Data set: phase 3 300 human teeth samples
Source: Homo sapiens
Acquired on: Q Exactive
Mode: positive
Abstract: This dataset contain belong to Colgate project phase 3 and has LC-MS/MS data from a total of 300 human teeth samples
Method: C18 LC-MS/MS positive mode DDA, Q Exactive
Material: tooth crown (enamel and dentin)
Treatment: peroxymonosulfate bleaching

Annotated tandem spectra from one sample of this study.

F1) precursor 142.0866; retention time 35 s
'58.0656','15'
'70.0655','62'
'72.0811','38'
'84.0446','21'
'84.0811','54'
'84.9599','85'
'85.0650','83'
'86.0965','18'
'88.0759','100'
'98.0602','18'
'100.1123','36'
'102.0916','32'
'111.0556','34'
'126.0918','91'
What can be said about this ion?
Composition C7H12NO2+; not identified further.
Annotated peaks: 58.0656 C3H8N+ (C4H4O2 lost); 70.0655 C4H8N+ (C3H4O2 lost); 72.0811 C4H10N+ (C3H2O2 lost); 84.0446 C4H6NO+ (C3H6O lost); 84.0811 C5H10N+ (C2H2O2 lost); 85.0650 C5H9O+ (C2H3NO lost); 86.0965 C5H12N+ (C2O2 lost); 88.0759 C4H10NO+ (C3H2O lost); 98.0602 C5H8NO+ (C2H4O lost)

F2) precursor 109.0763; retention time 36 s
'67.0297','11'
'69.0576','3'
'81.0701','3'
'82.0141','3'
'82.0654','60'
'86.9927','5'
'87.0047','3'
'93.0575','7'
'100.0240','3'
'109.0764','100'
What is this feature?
Composition C6H9N2+; not identified further. Possibly formed in the source.
Annotated peaks: 67.0297 C3H3N2+ (C3H6 lost); 82.0654 C5H8N+ (HCN lost); 93.0575 C6H7N+•; 109.0764 C6H9N2+ precursor

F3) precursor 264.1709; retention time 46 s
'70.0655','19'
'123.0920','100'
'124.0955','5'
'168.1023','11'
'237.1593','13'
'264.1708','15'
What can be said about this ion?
Formula only (level 4): C14H21N3O2, [M+H]+.
Annotated peaks: 70.0655 C4H8N+ (C10H14N2O2 lost); 123.0920 C7H11N2+ (C7H11NO2 lost); 168.1023 C9H14NO2+ (C5H8N2 lost); 264.1708 C14H22N3O2+ precursor

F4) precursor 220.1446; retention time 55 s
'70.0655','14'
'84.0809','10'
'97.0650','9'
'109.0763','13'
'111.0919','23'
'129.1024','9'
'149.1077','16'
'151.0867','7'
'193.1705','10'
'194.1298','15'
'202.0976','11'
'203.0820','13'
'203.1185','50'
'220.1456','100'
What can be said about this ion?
Tentative composition C12H18N3O+.
Annotated peaks: 70.0655 C4H8N+ (C8H10N2O lost); 84.0809 C5H10N+ (C7H8N2O lost); 97.0650 C6H9O+ (C6H9N3 lost); 109.0763 C6H9N2+ (C6H9NO lost); 111.0919 C6H11N2+ (C6H7NO lost); 129.1024 C6H13N2O+ (C6H5N lost); 149.1077 C9H13N2+ (C3H5NO lost); 151.0867 C8H11N2O+ (C4H7N lost); 194.1298 C10H16N3O+ (C2H2 lost); 203.1185 C12H15N2O+ (NH3 lost); 220.1456 C12H18N3O+ precursor

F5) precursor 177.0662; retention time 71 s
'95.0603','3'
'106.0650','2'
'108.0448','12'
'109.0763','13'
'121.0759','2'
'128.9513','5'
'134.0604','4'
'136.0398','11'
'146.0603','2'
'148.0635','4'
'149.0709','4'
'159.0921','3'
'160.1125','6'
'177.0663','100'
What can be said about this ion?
Composition C9H9N2O2+; not identified further.
Annotated peaks: 95.0603 C5H7N2+ (C4H2O2 lost); 106.0650 C7H8N+ (C2HNO2 lost); 108.0448 C6H6NO+ (C3H3NO lost); 121.0759 C7H9N2+ (C2O2 lost); 134.0604 C8H8NO+ (HNCO lost); 136.0398 C7H6NO2+ (C2H3N lost); 148.0635 C8H8N2O+•; 149.0709 C8H9N2O+ (CO lost); 177.0663 C9H9N2O2+ precursor

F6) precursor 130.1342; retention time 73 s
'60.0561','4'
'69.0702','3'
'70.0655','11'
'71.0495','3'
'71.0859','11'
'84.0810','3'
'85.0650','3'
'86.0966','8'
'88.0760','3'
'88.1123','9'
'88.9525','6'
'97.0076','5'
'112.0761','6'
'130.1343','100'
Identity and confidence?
Likely formula C6H15N3 ([M+H]+, ion C6H16N3+).
Annotated peaks: 69.0702 C5H9+ (CH7N3 lost); 70.0655 C4H8N+ (C2H8N2 lost); 71.0859 C5H11+ (CH5N3 lost); 84.0810 C5H10N+ (CH6N2 lost); 86.0966 C5H12N+ (CH4N2 lost); 88.1123 C5H14N+ (CH2N2 lost); 130.1343 C6H16N3+ precursor

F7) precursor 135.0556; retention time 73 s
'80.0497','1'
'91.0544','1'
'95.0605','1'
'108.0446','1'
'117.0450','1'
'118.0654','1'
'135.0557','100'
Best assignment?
Likely formula C7H6N2O ([M+H]+, ion C7H7N2O+).
Annotated peaks: 80.0497 C5H6N+ (C2HNO lost); 108.0446 C6H6NO+ (HCN lost); 117.0450 C7H5N2+ (H2O lost); 135.0557 C7H7N2O+ precursor
Ranked candidates for C7H6N2O [M+H]+: 0.28 imidazo[1,5-a]pyridin-1-ol, Oc1ncn2ccccc12; 0.11 1H-benzimidazol-5-ol, Oc1ccc2[nH]cnc2c1; 0.06 6-Amino-benzoxazole, Nc1ccc2ncoc2c1; 0.55 something else

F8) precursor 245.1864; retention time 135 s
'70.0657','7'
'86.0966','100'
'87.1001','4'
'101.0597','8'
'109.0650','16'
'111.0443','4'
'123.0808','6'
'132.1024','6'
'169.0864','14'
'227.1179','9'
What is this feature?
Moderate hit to Leucylleucine, CC(C)CC(N)C(=O)NC(CC(C)C)C(=O)O; C12H24N2O3 as [M+H]+. The formula is firmer than the structure. The isomer H-Leu-Ile-OH (CCC(C)C(NC(=O)C(N)CC(C)C)C(=O)O) fits about as well. (Carboxylic acids and derivatives).
Annotated peaks: 70.0657 C4H8N+ (C8H17NO3 lost); 86.0966 C5H12N+ (C7H13NO3 lost); 132.1024 C6H14NO2+ (C6H11NO lost)

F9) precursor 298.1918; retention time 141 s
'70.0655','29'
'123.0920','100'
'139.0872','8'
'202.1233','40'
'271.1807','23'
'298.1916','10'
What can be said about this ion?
Tentative composition C18H24N3O+.
Annotated peaks: 70.0655 C4H8N+; 123.0920 C7H11N2+ (C11H13NO lost); 139.0872 C7H11N2O+ (C11H13N lost); 202.1233 C13H16NO+ (C5H8N2 lost); 271.1807 C17H23N2O+ (HCN lost); 298.1916 C18H24N3O+ precursor

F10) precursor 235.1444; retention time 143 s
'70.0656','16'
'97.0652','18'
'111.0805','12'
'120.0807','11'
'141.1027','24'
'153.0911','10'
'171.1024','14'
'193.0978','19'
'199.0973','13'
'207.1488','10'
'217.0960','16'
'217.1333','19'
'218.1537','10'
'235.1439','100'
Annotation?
Tentative composition C13H19N2O2+.
Annotated peaks: 70.0656 C4H8N+ (C9H11NO2 lost); 97.0652 C6H9O+ (C7H10N2O lost); 111.0805 C7H11O+ (C6H8N2O lost); 120.0807 C8H10N+ (C5H9NO2 lost); 141.1027 C7H13N2O+ (C6H6O lost); 153.0911 C9H13O2+ (C4H6N2 lost); 193.0978 C10H13N2O2+ (C3H6 lost); 207.1488 C12H19N2O+ (CO lost); 217.1333 C13H17N2O+ (H2O lost); 235.1439 C13H19N2O2+ precursor

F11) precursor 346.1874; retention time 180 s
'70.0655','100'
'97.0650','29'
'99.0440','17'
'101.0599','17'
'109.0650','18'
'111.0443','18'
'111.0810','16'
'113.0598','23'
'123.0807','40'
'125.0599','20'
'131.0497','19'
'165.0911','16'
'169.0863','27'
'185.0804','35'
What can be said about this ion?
Composition C16H28NO7+; not identified further.
Annotated peaks: 97.0650 C6H9O+; 99.0440 C5H7O2+; 101.0599 C5H9O2+; 109.0650 C7H9O+; 111.0443 C6H7O2+; 111.0810 C7H11O+; 113.0598 C6H9O2+; 123.0807 C8H11O+; 125.0599 C7H9O2+; 131.0497 C9H7O+; 165.0911 C10H13O2+ (C6H15NO5 lost); 169.0863 C9H13O3+ (C7H15NO4 lost); 185.0804 C9H13O4+ (C7H15NO3 lost)

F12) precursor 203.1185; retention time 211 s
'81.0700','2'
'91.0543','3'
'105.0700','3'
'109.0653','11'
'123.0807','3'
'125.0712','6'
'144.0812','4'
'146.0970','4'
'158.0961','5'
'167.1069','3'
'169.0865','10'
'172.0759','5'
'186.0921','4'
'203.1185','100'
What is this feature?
Composition C12H15N2O+; not identified further.
Annotated peaks: 81.0700 C6H9+ (C6H6N2O lost); 91.0543 C7H7+ (C5H8N2O lost); 105.0700 C8H9+ (C4H6N2O lost); 109.0653 C7H9O+ (C5H6N2 lost); 123.0807 C8H11O+ (C4H4N2 lost); 125.0712 C6H9N2O+ (C6H6 lost); 144.0812 C10H10N+ (C2H5NO lost); 146.0970 C10H12N+ (C2H3NO lost); 158.0961 C11H12N+ (CH3NO lost); 172.0759 C11H10NO+ (CH5N lost); 186.0921 C12H12NO+ (NH3 lost); 203.1185 C12H15N2O+ precursor

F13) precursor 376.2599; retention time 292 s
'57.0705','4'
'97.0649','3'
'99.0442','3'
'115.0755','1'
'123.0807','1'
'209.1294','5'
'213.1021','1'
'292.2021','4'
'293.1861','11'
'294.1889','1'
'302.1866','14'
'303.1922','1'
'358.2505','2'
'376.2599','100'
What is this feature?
Composition C21H34N3O3+; not identified further.
Annotated peaks: 57.0705 C4H9+; 97.0649 C6H9O+; 99.0442 C5H7O2+; 115.0755 C6H11O2+; 123.0807 C8H11O+; 209.1294 C11H17N2O2+ (C10H17NO lost); 292.2021 C16H26N3O2+ (C5H8O lost); 293.1861 C16H25N2O3+ (C5H9N lost); 302.1866 C17H24N3O2+ (C4H10O lost); 358.2505 C21H32N3O2+ (H2O lost); 376.2599 C21H34N3O3+ precursor

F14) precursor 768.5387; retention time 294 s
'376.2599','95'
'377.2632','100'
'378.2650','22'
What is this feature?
Likely formula C21H33N3O3 ([2M+NH4]+, ion C42H70N7O6+). Another ion of the same compound would help confirm this.
Annotated peaks: 376.2599 C21H34N3O3+

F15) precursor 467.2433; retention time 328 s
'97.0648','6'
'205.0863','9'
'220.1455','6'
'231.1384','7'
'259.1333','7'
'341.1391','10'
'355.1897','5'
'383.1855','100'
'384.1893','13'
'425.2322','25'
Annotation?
Tentative composition C28H35O6+.
Annotated peaks: 97.0648 C6H9O+; 205.0863 C12H13O3+; 231.1384 C15H19O2+; 259.1333 C16H19O3+; 341.1391 C20H21O5+ (C8H14O lost); 383.1855 C23H27O5+ (C5H8O lost); 425.2322 C26H33O5+ (C2H2O lost)

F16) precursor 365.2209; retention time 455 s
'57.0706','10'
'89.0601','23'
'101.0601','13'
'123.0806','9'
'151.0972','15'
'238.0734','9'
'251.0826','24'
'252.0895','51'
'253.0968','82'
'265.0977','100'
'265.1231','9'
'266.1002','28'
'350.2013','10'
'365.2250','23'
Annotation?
Likely formula C23H28N2O2 ([M+H]+, ion C23H29N2O2+). Class: Anthracenes.
Annotated peaks: 57.0706 C4H9+; 101.0601 C5H9O2+; 123.0806 C8H11O+; 251.0826 C15H11N2O2+ (C8H18 lost); 252.0895 C15H12N2O2+•; 265.0977 C16H13N2O2+ (C7H16 lost); 265.1231 C18H17O2+ (C5H12N2 lost); 365.2250 C23H29N2O2+ precursor
Ranked candidates for C23H28N2O2 [M+H]+: 0.47 1-(methylamino)-4-(octylamino)anthracene-9,10-dione, CCCCCCCCNc1ccc(NC)c2c1C(=O)c1ccccc1C2=O; 0.18 1-(2-ethylhexylamino)-4-(methylamino)anthracene-9,10-dione, CCCCC(CC)CNc1ccc(NC)c2c1C(=O)c1ccccc1C2=O; 0.35 something else
